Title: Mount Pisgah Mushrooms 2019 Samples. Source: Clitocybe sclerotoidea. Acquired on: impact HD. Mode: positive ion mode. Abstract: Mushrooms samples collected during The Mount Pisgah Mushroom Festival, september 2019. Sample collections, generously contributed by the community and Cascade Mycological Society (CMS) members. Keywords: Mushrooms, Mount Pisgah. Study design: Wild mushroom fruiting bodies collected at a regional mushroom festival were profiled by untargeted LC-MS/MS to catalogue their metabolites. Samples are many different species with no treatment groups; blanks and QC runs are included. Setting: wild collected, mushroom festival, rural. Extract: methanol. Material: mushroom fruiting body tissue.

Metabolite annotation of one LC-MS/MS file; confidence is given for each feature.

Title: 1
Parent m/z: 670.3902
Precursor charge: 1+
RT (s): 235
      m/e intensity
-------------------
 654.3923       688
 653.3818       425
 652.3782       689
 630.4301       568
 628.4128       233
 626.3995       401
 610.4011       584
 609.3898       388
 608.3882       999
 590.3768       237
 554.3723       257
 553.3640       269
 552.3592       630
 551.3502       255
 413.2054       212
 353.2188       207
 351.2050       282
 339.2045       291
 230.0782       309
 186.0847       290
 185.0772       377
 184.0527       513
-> C38H49FN7O3+ fits the precursor and fragments; [M+H]+ of C38H48FN7O3. Structure not assigned.
Fragment ions: 186.0847: C13H11F+• | 230.0782: C9H8N7O+ | 339.2045: C19H25N5O+• | 353.2188: C15H27N7O3+• | 608.3882: C37H47FN7+ | 626.3995: C37H49FN7O+ | 652.3782: C38H47FN7O2+ | 653.3818: C38H48FN7O2+•

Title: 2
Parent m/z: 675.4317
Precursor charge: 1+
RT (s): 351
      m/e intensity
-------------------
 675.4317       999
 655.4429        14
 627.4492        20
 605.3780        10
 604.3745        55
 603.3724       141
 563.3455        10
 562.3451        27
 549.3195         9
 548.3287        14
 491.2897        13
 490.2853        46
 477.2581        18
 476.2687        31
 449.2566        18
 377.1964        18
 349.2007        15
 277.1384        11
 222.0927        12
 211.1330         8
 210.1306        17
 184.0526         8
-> Likely formula C34H60N4O8 ([M+Na]+, ion C34H60N4NaO8+). Likely class: Peptidomimetics.
Chance of each structure for C34H60N4O8 [M+Na]+: CC(C)CC1NC(=O)C(C(C)C)NC(=O)C(C(C)C)OC(=O)C(CC(C)C)N(C)C(=O)C(C(C)C)NC(=O)C(CC(C)C)OC1=O: 6% | Sporidesmolide II, CCC(C)C1N=C(O)C(C(C)C)OC(=O)C(CC(C)C)N(C)C(=O)C(C(C)C)N=C(O)C(C(C)C)OC(=O)C(CC(C)C)N=C1O: 5% | CC(C)CC1C(=O)OC(C(C)C)C(=O)NC(C(C)C)C(=O)N(C)C(CC(C)C)C(=O)OC(C(C)C)C(=O)NC(C(C)C)C(=O)N1C (in silico): 4% | CCC(C)C1C(=O)OC(C(C)C)C(=O)NC(C(C)C)C(=O)N(C)C(CC(C)C)C(=O)OC(C(C)C)C(=O)NC(C(C)C)C(=O)N1C (in silico): 3% | none of these: 82%
Fragment ions: 377.1964: C21H29O6+ | 449.2566: C17H38N4NaO8+ | 548.3287: C27H47N3NaO7+ | 562.3451: C28H49N3NaO7+ | 675.4317: C34H60N4NaO8+ precursor

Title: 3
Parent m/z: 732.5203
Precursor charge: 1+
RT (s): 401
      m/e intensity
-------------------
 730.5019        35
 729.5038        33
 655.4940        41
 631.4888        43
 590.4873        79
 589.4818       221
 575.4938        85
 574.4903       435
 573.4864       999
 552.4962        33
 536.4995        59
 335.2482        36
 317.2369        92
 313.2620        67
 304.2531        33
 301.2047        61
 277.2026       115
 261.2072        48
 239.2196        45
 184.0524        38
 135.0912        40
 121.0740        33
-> The ion is C39H75NO9P+. Another ion of the same compound would help confirm this.
Fragment ions: 261.2072: C14H29O4+ | 277.2026: C17H27NO2+• | 573.4864: C37H65O4+ | 589.4818: C37H65O5+

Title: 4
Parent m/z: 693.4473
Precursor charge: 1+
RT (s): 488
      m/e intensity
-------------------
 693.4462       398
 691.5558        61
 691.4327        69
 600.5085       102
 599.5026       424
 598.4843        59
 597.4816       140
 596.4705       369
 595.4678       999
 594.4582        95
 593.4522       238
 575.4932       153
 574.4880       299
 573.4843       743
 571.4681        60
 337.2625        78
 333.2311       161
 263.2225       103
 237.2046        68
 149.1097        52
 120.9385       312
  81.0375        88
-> Likely formula C37H67O8P ([M+Na]+, ion C37H67NaO8P+). Likely class: Glycerophospholipids.
Fragment ions: 263.2225: C14H31O4+ | 571.4681: C35H64NaO4+ | 573.4843: C35H66NaO4+ | 595.4678: C37H64NaO4+ | 693.4462: C37H67NaO8P+ precursor
